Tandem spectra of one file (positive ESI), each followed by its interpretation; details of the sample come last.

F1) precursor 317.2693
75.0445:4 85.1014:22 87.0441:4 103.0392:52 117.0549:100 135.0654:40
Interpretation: C18H37O4+; most likely C18H36O4 as [M+H]+. No structure assigned. Confidence 0.99. Elutes at 11.3 min.
Fragment ions: m/z 135.0654 C5H11O4+; m/z 117.0549 C5H9O3+; m/z 103.0392 C4H7O3+; m/z 85.1014 C6H13+; m/z 75.0445 C3H7O2+

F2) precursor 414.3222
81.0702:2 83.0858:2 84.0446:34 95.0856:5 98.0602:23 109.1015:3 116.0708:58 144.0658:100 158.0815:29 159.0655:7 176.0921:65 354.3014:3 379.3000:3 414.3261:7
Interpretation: C23H44NO5+; most likely C23H43NO5 as [M+H]+. No structure assigned. Confidence 0.99. Elutes at 11.3 min.
Fragment ions: m/z 414.3261 precursor; m/z 176.0921 C7H14NO4+; m/z 159.0655 C7H11O4+; m/z 158.0815 C7H12NO3+; m/z 144.0658 C6H10NO3+; m/z 116.0708 C5H10NO2+; m/z 98.0602 C5H8NO+; m/z 95.0856 C7H11+; m/z 84.0446 C4H6NO+
Ranked candidates for C23H43NO5 [M+H]+: dimethyl 2-(hexadecanoylamino)pentanedioate, CCCCCCCCCCCCCCCC(=O)NC(CCC(=O)OC)C(=O)OC (30%); not listed (70%)

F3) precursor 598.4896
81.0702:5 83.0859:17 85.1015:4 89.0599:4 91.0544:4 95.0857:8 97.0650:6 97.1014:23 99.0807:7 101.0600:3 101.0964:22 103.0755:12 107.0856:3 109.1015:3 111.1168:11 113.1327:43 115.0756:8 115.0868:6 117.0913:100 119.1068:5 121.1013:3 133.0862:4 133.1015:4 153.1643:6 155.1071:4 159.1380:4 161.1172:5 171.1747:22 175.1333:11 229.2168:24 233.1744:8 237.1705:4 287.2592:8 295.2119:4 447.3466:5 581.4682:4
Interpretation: C31H68NO9+; most likely C31H64O9 as [M+NH4]+. No structure assigned. Confidence 0.93. Elutes at 11.4 min.
Fragment ions: m/z 287.2592 C17H35O3+; m/z 233.1744 C12H25O4+; m/z 229.2168 C14H29O2+; m/z 175.1333 C9H19O3+; m/z 171.1747 C11H23O+; m/z 161.1172 C8H17O3+; m/z 153.1643 C11H21+; m/z 119.1068 C6H15O2+; m/z 117.0913 C6H13O2+; m/z 115.0756 C6H11O2+; m/z 113.1327 C8H17+; m/z 111.1168 C8H15+; m/z 103.0755 C5H11O2+; m/z 101.0964 C6H13O+; m/z 99.0807 C6H11O+; m/z 97.1014 C7H13+; m/z 97.0650 C6H9O+; m/z 95.0857 C7H11+; m/z 85.1015 C6H13+; m/z 83.0859 C6H11+; m/z 81.0702 C6H9+

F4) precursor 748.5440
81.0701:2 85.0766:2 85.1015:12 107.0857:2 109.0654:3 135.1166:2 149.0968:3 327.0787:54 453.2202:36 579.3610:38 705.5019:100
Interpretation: Unassigned. Elutes at 11.5 min.

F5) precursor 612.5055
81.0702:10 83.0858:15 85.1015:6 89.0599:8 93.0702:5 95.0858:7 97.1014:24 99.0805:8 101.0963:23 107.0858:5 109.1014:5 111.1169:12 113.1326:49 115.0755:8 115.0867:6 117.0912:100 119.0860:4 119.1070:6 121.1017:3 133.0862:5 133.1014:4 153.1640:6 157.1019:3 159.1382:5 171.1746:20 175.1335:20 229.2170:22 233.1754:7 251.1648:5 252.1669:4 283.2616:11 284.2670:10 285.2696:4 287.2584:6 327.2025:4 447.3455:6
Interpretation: C32H70NO9+; most likely C32H66O9 as [M+NH4]+. No structure assigned. Confidence 0.92. Elutes at 11.6 min.
Fragment ions: m/z 327.2025 C14H31O8+; m/z 287.2584 C17H35O3+; m/z 251.1648 C15H23O3+; m/z 233.1754 C12H25O4+; m/z 229.2170 C14H29O2+; m/z 175.1335 C9H19O3+; m/z 171.1746 C11H23O+; m/z 159.1382 C9H19O2+; m/z 153.1640 C11H21+; m/z 119.1070 C6H15O2+; m/z 119.0860 C9H11+; m/z 117.0912 C6H13O2+; m/z 115.0755 C6H11O2+; m/z 113.1326 C8H17+; m/z 111.1169 C8H15+; m/z 109.1014 C8H13+; m/z 107.0858 C8H11+; m/z 101.0963 C6H13O+; m/z 99.0805 C6H11O+; m/z 97.1014 C7H13+; m/z 95.0858 C7H11+; m/z 93.0702 C7H9+; m/z 85.1015 C6H13+; m/z 83.0858 C6H11+; m/z 81.0702 C6H9+
Ranked candidates for C32H66O9 [M+NH4]+: CCCCCCCCOCC(C)OCC(C)OCC(C)OCC(C)OCC(C)OCC(C)OCC(C)OCC(C)O (in silico) (14%); not listed (86%)

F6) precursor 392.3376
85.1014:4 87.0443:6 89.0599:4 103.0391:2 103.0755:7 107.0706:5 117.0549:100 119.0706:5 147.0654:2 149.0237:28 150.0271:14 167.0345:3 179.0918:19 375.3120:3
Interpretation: C21H46NO5+; most likely C21H42O5 as [M+NH4]+. No structure assigned. Confidence 0.85. Elutes at 11.6 min.
Fragment ions: m/z 179.0918 C7H15O5+; m/z 119.0706 C5H11O3+; m/z 117.0549 C5H9O3+; m/z 107.0706 C4H11O3+; m/z 103.0755 C5H11O2+; m/z 87.0443 C4H7O2+; m/z 85.1014 C6H13+
Ranked candidates for C21H42O5 [M+NH4]+: CCCCCCCCCCCCCCOCCOCCOCC(=O)OC (in silico) (17%); not listed (83%)

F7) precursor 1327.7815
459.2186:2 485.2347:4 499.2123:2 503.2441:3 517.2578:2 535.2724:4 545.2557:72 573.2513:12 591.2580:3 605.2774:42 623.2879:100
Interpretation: Not annotated. Elutes at 11.6 min.

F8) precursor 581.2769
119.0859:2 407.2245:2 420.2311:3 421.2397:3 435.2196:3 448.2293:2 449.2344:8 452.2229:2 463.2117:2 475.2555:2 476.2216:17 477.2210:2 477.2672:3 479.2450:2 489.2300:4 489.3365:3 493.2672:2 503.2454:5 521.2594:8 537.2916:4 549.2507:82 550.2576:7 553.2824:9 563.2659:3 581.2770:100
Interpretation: C34H37N4O5+; most likely C34H36N4O5 as [M+H]+. No structure assigned. Confidence 0.94. Elutes at 11.6 min.
Fragment ions: m/z 581.2770 precursor; m/z 553.2824 C33H37N4O4+ (CO lost); m/z 549.2507 C33H33N4O4+ (CH4O lost); m/z 503.2454 C32H31N4O2+ (C2H6O3 lost); m/z 489.2300 C31H29N4O2+ (C3H8O3 lost); m/z 449.2344 C29H29N4O+
Ranked candidates for C34H36N4O5 [M+H]+: C=CC1=C(C)c2cc3nc(c4c5[nH]c(cc6[nH]c(cc1n2)C(C)C6CC)c(C)c5C(=O)OC4=O)C(CCC(=O)OC)C3C (33%); not listed (67%)

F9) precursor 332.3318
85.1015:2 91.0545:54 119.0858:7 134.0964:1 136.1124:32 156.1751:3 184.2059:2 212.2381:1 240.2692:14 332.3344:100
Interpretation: Unknown. Elutes at 11.7 min.

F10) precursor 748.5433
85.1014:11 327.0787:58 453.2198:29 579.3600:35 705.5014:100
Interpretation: Unassigned. Elutes at 11.7 min.

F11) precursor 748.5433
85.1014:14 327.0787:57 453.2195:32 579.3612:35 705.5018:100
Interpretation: Unknown. Elutes at 11.8 min.

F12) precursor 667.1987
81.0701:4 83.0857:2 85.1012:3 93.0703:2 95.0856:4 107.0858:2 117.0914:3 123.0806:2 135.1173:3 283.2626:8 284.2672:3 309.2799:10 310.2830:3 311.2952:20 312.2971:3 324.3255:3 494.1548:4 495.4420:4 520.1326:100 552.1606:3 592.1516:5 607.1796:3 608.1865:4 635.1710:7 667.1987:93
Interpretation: Not annotated. Elutes at 11.9 min.

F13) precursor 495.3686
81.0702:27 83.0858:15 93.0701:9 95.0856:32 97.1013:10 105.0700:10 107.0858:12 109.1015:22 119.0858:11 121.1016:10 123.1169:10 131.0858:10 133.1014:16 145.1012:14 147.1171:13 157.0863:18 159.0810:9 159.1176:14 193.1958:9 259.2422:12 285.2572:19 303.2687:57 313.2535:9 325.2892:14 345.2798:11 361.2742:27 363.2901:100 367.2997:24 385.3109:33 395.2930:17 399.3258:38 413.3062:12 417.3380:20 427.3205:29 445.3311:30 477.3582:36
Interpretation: C29H51O6+; most likely C29H50O6 as [M+H]+. No structure assigned. Confidence 0.95. Elutes at 11.9 min.
Fragment ions: m/z 477.3582 C29H49O5+ (H2O lost); m/z 445.3311 C28H45O4+ (CH6O2 lost); m/z 427.3205 C28H43O3+ (CH8O3 lost); m/z 417.3380 C27H45O3+ (C2H6O3 lost); m/z 413.3062 C27H41O3+ (C2H10O3 lost); m/z 399.3258 C27H43O2+ (C2H8O4 lost); m/z 385.3109 C26H41O2+; m/z 367.2997 C26H39O+; m/z 363.2901 C23H39O3+; m/z 361.2742 C23H37O3+; m/z 345.2798 C23H37O2+; m/z 303.2687 C21H35O+; m/z 259.2422 C19H31+; m/z 193.1958 C14H25+; m/z 159.1176 C12H15+; m/z 159.0810 C11H11O+; m/z 157.0863 C8H13O3+; m/z 147.1171 C11H15+; m/z 145.1012 C11H13+; m/z 133.1014 C10H13+; m/z 131.0858 C10H11+; m/z 123.1169 C9H15+; m/z 121.1016 C9H13+; m/z 119.0858 C9H11+; m/z 109.1015 C8H13+; m/z 107.0858 C8H11+; m/z 105.0700 C8H9+; m/z 97.1013 C7H13+; m/z 95.0856 C7H11+; m/z 93.0701 C7H9+; m/z 83.0858 C6H11+; m/z 81.0702 C6H9+

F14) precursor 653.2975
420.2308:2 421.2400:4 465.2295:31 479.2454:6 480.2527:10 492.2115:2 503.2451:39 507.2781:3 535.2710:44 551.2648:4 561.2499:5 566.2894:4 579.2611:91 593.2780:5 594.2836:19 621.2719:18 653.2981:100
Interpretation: C37H41N4O7+; most likely C37H40N4O7 as [M+H]+. No structure assigned. Likely class: Tetrapyrroles and derivatives. Confidence 0.96. Elutes at 12.0 min.
Fragment ions: m/z 653.2981 precursor; m/z 621.2719 C36H37N4O6+ (CH4O lost); m/z 594.2836 C35H38N4O5+•; m/z 593.2780 C35H37N4O5+ (C2H4O2 lost); m/z 579.2611 C34H35N4O5+ (C3H6O2 lost); m/z 561.2499 C34H33N4O4+ (C3H8O3 lost); m/z 551.2648 C33H35N4O4+; m/z 479.2454 C30H31N4O2+; m/z 421.2400 C28H29N4+
Ranked candidates for C37H40N4O7 [M+H]+: C=Cc1c(C)c2cc3nc(c4c5nc(cc6[nH]c(cc1[nH]2)c(C)c6CC)C(C)=C5C(=O)OC4(OC)C(=O)OC)C(CCC(=O)OC)C3C (30%); C=Cc1c2[nH]c(c1C)C=C1N=C(C(=C(O)C(=O)OC)C3=NC(=CC4=NC(=C2)C(C)=C4CC)C(C)=C3C(=O)OC)C(CCC(=O)OC)C1C (24%); CCC1=C(C=O)c2cc3[nH]c(cc4nc(c5c6[nH]c(cc1n2)c(C)c6C(=O)C5(OC)C(=O)OC)C(CCC(=O)OC)C4C)c(C)c3CC (in silico) (3%); not listed (43%)

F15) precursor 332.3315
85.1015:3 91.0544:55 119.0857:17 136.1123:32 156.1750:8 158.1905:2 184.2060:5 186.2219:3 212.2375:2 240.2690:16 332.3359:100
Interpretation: Unassigned. Elutes at 12.1 min.

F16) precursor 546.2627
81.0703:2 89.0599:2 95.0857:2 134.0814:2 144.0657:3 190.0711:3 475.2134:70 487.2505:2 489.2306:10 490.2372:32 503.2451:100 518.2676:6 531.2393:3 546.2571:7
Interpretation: No annotation. Elutes at 12.1 min.

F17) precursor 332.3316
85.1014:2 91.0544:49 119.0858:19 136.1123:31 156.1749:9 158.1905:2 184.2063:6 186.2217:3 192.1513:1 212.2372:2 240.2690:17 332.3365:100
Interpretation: Not annotated. Elutes at 12.2 min.

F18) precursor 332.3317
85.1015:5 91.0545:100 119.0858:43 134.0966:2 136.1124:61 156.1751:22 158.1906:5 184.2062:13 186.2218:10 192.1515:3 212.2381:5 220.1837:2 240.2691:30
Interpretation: Unassigned. Elutes at 12.3 min.

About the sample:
Source given for the study: environmental samples
MS platform: Q Exactive
Preparation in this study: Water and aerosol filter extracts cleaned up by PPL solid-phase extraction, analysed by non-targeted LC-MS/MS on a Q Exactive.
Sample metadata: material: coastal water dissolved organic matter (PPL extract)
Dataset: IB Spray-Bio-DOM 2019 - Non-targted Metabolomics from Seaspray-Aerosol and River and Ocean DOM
